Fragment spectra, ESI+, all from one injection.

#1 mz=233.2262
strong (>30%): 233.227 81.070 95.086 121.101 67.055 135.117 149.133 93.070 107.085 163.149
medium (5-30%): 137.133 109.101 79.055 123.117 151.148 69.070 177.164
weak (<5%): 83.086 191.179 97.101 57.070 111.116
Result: The ion is C17H29+. Elutes at 404 s.
Annotated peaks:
57.070 C4H9+
67.055 C5H7+
69.070 C5H9+
79.055 C6H7+
81.070 C6H9+
83.086 C6H11+
93.070 C7H9+
95.086 C7H11+
97.101 C7H13+
107.085 C8H11+
109.101 C8H13+
121.101 C9H13+
123.117 C9H15+
135.117 C10H15+ (loss of C7H14)
137.133 C10H17+ (loss of C7H12)
149.133 C11H17+ (loss of C6H12)
151.148 C11H19+ (loss of C6H10)
163.149 C12H19+ (loss of C5H10)
177.164 C13H21+ (loss of C4H8)
191.179 C14H23+ (loss of C3H6)
233.227 precursor

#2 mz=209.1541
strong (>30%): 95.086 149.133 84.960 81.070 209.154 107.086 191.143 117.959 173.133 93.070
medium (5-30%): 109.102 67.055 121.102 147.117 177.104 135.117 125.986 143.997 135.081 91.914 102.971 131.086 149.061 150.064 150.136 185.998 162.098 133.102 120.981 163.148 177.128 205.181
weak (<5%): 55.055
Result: The ion is C13H21O2+. Elutes at 405 s.
Annotated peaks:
55.055 C4H7+
67.055 C5H7+
81.070 C6H9+
93.070 C7H9+
95.086 C7H11+
107.086 C8H11+
109.102 C8H13+
121.102 C9H13+ (loss of C4H8O2)
131.086 C10H11+ (loss of C3H10O2)
133.102 C10H13+ (loss of C3H8O2)
135.081 C9H11O+ (loss of C4H10O)
135.117 C10H15+ (loss of C3H6O2)
147.117 C11H15+ (loss of C2H6O2)
149.133 C11H17+ (loss of C2H4O2)
163.148 C12H19+ (loss of CH2O2)
173.133 C13H17+ (loss of 2 H2O)
177.128 C12H17O+ (loss of CH4O)
191.143 C13H19O+ (loss of H2O)
209.154 precursor

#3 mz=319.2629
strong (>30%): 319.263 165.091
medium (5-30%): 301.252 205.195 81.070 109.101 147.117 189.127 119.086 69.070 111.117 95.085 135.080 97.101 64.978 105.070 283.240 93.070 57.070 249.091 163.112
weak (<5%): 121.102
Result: The ion is C21H35O2+. Elutes at 469 s.
Annotated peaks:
57.070 C4H9+
69.070 C5H9+
81.070 C6H9+
93.070 C7H9+
95.085 C7H11+
97.101 C7H13+
105.070 C8H9+
109.101 C8H13+
111.117 C8H15+
119.086 C9H11+
121.102 C9H13+
135.080 C9H11O+
147.117 C11H15+
163.112 C11H15O+
165.091 C10H13O2+
189.127 C13H17O+
205.195 C15H25+
301.252 C21H33O+ (loss of H2O)
319.263 precursor

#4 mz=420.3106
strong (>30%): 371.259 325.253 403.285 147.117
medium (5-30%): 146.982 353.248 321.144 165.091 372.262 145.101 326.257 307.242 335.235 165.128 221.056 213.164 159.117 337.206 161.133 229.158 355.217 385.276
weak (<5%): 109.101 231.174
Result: The ion is C25H42NO4+. Class: Steroids and steroid derivatives. Elutes at 393 s.
Annotated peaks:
145.101 C11H13+
147.117 C11H15+
159.117 C12H15+
161.133 C12H17+
165.091 C10H13O2+
165.128 C11H17O+
213.164 C16H21+
229.158 C16H21O+
307.242 C23H31+
325.253 C23H33O+ (loss of C2H9NO3)
353.248 C24H33O2+ (loss of CH9NO2)
371.259 C24H35O3+ (loss of CH7NO)
385.276 C25H37O3+ (loss of H2O + NH3)
403.285 C25H39O4+ (loss of NH3)

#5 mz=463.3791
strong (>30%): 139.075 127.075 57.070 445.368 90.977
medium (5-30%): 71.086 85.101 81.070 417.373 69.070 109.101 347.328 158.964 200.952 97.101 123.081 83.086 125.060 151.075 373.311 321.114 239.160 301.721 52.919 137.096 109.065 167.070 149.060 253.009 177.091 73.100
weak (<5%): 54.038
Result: The ion is C29H51O4+. Elutes at 551 s.
Annotated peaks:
57.070 C4H9+
69.070 C5H9+
71.086 C5H11+
81.070 C6H9+
83.086 C6H11+
85.101 C6H13+
97.101 C7H13+
109.065 C7H9O+
109.101 C8H13+
123.081 C8H11O+
125.060 C7H9O2+
127.075 C7H11O2+
137.096 C9H13O+
139.075 C8H11O2+
149.060 C9H9O2+
151.075 C9H11O2+
167.070 C9H11O3+
177.091 C11H13O2+
373.311 C25H41O2+ (loss of C4H10O2)
417.373 C28H49O2+ (loss of CH2O2)
445.368 C29H49O3+ (loss of H2O)

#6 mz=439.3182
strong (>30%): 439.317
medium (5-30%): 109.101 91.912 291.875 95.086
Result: The ion is C27H44NaO3+. Another ion of the same compound would help confirm this. Elutes at 387 s.
Annotated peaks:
95.086 C7H11+
109.101 C8H13+
439.317 precursor

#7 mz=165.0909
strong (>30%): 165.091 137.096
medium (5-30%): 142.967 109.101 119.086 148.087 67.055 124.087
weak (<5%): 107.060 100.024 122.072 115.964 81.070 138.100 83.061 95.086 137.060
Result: The ion is C10H13O2+. May be an in-source fragment. Elutes at 426 s.
Annotated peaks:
67.055 C5H7+ (loss of C5H6O2)
81.070 C6H9+ (loss of C4H4O2)
109.101 C8H13+ (loss of C2O2)
119.086 C9H11+ (loss of CH2O2)
137.096 C9H13O+ (loss of CO)
165.091 precursor

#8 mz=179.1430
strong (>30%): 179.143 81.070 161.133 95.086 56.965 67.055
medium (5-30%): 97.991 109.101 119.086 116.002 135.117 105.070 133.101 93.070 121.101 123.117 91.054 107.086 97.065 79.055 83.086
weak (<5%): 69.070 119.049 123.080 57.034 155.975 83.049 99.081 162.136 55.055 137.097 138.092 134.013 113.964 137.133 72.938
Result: The ion is C12H19O+. Elutes at 391 s.
Annotated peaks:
57.034 C3H5O+
67.055 C5H7+
69.070 C5H9+
79.055 C6H7+
81.070 C6H9+ (loss of C6H10O)
83.049 C5H7O+ (loss of C7H12)
83.086 C6H11+ (loss of C6H8O)
91.054 C7H7+ (loss of C5H12O)
93.070 C7H9+ (loss of C5H10O)
95.086 C7H11+ (loss of C5H8O)
97.065 C6H9O+ (loss of C6H10)
99.081 C6H11O+ (loss of C6H8)
105.070 C8H9+ (loss of C4H10O)
107.086 C8H11+ (loss of C4H8O)
109.101 C8H13+ (loss of C4H6O)
119.086 C9H11+ (loss of C3H8O)
121.101 C9H13+ (loss of C3H6O)
123.080 C8H11O+ (loss of C4H8)
123.117 C9H15+ (loss of C3H4O)
133.101 C10H13+ (loss of C2H6O)
135.117 C10H15+ (loss of C2H4O)
161.133 C12H17+ (loss of H2O)
179.143 precursor

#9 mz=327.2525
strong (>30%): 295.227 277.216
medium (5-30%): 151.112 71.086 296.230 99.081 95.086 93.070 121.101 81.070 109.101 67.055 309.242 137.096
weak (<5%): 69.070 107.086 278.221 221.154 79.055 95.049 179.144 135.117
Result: Ion C19H35O4+, likely [M+H]+ of C19H34O4; structure open. Elutes at 416 s.
Candidates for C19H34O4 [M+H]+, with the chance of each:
methyl 9,12-dioxooctadecanoate, CCCCCCC(=O)CCC(=O)CCCCCCCC(=O)OC (22%)
methyl 8,11-dioxooctadecanoate, CCCCCCCC(=O)CCC(=O)CCCCCCC(=O)OC (3%)
none of these (75%)
Annotated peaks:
67.055 C5H7+
69.070 C5H9+
71.086 C5H11+
81.070 C6H9+
93.070 C7H9+
95.086 C7H11+
99.081 C6H11O+
107.086 C8H11+
109.101 C8H13+
121.101 C9H13+
137.096 C9H13O+
151.112 C10H15O+
277.216 C18H29O2+ (loss of CH6O2)
295.227 C18H31O3+ (loss of CH4O)
309.242 C19H33O3+ (loss of H2O)

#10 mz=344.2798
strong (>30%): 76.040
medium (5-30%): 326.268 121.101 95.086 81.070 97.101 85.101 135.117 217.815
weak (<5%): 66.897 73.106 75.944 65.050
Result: The ion is C19H38NO4+. Class: Carboxylic acids and derivatives. Elutes at 406 s.
Annotated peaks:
76.040 C2H6NO2+
81.070 C6H9+
85.101 C6H13+
95.086 C7H11+
97.101 C7H13+
121.101 C9H13+
135.117 C10H15+

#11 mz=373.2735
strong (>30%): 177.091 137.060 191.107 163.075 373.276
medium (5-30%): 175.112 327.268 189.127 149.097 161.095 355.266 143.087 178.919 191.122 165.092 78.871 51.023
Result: The ion is C24H37O3+. Elutes at 425 s.
Annotated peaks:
51.023 C4H3+
137.060 C8H9O2+
149.097 C10H13O+
161.095 C11H13O+
163.075 C10H11O2+
175.112 C12H15O+
177.091 C11H13O2+
189.127 C13H17O+
191.107 C12H15O2+
327.268 C23H35O+ (loss of CH2O2)
373.276 precursor

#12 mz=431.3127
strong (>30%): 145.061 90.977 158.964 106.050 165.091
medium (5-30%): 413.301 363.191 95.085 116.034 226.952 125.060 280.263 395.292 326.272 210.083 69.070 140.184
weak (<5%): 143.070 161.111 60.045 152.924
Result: Ion C22H43N2O6+, likely [M+H]+ of C22H42N2O6; structure open. Elutes at 376 s.
Candidates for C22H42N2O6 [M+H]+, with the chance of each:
N-3-hydroxy-13-methyl-hexadecanoyl glycyl-serine, CC(C)CCCCCCCCCCCC(O)CC(=O)NCC(=O)NC(CO)C(=O)O (30%)
CCCCCCCCCCCCCCC(O)CC(=O)NCC(=O)NC(CO)C(=O)O (in silico) (3%)
CCCC(C)CCCCCCCCCC(O)CC(=O)NCC(=O)NC(CO)C(=O)O (3%)
none of these (64%)
Annotated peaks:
60.045 C2H6NO+
69.070 C5H9+
95.085 C7H11+
106.050 C3H8NO3+
116.034 C4H6NO3+
125.060 C7H9O2+
143.070 C7H11O3+
145.061 C5H9N2O3+
165.091 C10H13O2+
280.263 C18H34NO+
395.292 C22H39N2O4+ (loss of 2 H2O)
413.301 C22H41N2O5+ (loss of H2O)

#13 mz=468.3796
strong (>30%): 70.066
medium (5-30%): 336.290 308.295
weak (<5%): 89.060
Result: The ion is C26H50N3O4+. Elutes at 427 s.
Annotated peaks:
70.066 C4H8N+
308.295 C20H38NO+
336.290 C21H38NO2+

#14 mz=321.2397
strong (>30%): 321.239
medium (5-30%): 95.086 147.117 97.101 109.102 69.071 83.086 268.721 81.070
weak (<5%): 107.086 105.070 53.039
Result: The ion is C18H34NaO3+. Another ion of the same compound would help confirm this. Elutes at 394 s.
Annotated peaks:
53.039 C4H5+
69.071 C5H9+
81.070 C6H9+
83.086 C6H11+
95.086 C7H11+
97.101 C7H13+
105.070 C8H9+
107.086 C8H11+
109.102 C8H13+
147.117 C11H15+
321.239 precursor

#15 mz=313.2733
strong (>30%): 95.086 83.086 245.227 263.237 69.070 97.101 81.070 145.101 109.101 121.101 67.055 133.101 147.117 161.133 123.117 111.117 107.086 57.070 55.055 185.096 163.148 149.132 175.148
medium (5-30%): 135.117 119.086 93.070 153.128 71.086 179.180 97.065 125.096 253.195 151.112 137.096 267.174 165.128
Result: The ion is C19H37O3+. Elutes at 374 s.
Annotated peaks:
55.055 C4H7+
57.070 C4H9+
67.055 C5H7+
69.070 C5H9+
71.086 C5H11+
81.070 C6H9+
83.086 C6H11+
93.070 C7H9+
95.086 C7H11+
97.065 C6H9O+
97.101 C7H13+
107.086 C8H11+
109.101 C8H13+
111.117 C8H15+
119.086 C9H11+
121.101 C9H13+
123.117 C9H15+
125.096 C8H13O+
133.101 C10H13+
135.117 C10H15+
137.096 C9H13O+
145.101 C11H13+
147.117 C11H15+
149.132 C11H17+
151.112 C10H15O+
153.128 C10H17O+
161.133 C12H17+
163.148 C12H19+
165.128 C11H17O+
179.180 C13H23+
245.227 C18H29+ (loss of CH8O3)
263.237 C18H31O+ (loss of CH6O2)

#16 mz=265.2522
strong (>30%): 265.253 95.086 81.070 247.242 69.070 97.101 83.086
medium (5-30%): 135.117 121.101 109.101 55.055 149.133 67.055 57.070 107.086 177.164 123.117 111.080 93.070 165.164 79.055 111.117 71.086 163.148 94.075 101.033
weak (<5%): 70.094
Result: The ion is C18H33O+. Elutes at 414 s.
Annotated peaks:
55.055 C4H7+
57.070 C4H9+
67.055 C5H7+
69.070 C5H9+
71.086 C5H11+
79.055 C6H7+
81.070 C6H9+
83.086 C6H11+
93.070 C7H9+
95.086 C7H11+
97.101 C7H13+
107.086 C8H11+
109.101 C8H13+
111.080 C7H11O+
111.117 C8H15+
121.101 C9H13+
123.117 C9H15+
135.117 C10H15+
149.133 C11H17+
163.148 C12H19+
165.164 C12H21+
177.164 C13H21+ (loss of C5H12O)
247.242 C18H31+ (loss of H2O)
265.253 precursor

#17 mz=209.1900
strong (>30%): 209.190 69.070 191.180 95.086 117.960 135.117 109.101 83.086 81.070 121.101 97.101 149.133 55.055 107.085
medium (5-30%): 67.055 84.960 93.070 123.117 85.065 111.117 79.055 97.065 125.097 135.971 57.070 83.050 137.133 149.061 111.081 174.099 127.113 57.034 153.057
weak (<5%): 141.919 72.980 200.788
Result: The ion is C14H25O+. Class: Fatty Acyls. Elutes at 417 s.
Annotated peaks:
55.055 C4H7+
57.034 C3H5O+
57.070 C4H9+
67.055 C5H7+
69.070 C5H9+
79.055 C6H7+
81.070 C6H9+
83.050 C5H7O+
83.086 C6H11+
85.065 C5H9O+
93.070 C7H9+
95.086 C7H11+
97.065 C6H9O+
97.101 C7H13+
107.085 C8H11+
109.101 C8H13+
111.081 C7H11O+ (loss of C7H14)
111.117 C8H15+ (loss of C6H10O)
121.101 C9H13+ (loss of C5H12O)
123.117 C9H15+ (loss of C5H10O)
125.097 C8H13O+ (loss of C6H12)
135.117 C10H15+ (loss of C4H10O)
137.133 C10H17+ (loss of C4H8O)
149.133 C11H17+ (loss of C3H8O)
191.180 C14H23+ (loss of H2O)
209.190 precursor

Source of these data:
Sample origin: Rattus norvegicus
MS platform: Q Exactive
Preparation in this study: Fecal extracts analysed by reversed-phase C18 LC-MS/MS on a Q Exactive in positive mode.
Setting: chronic disruption of rhythms
Treatment: prebiotic diet
Material: feces
Title: ONR Primary - Rat - fecal
Accession: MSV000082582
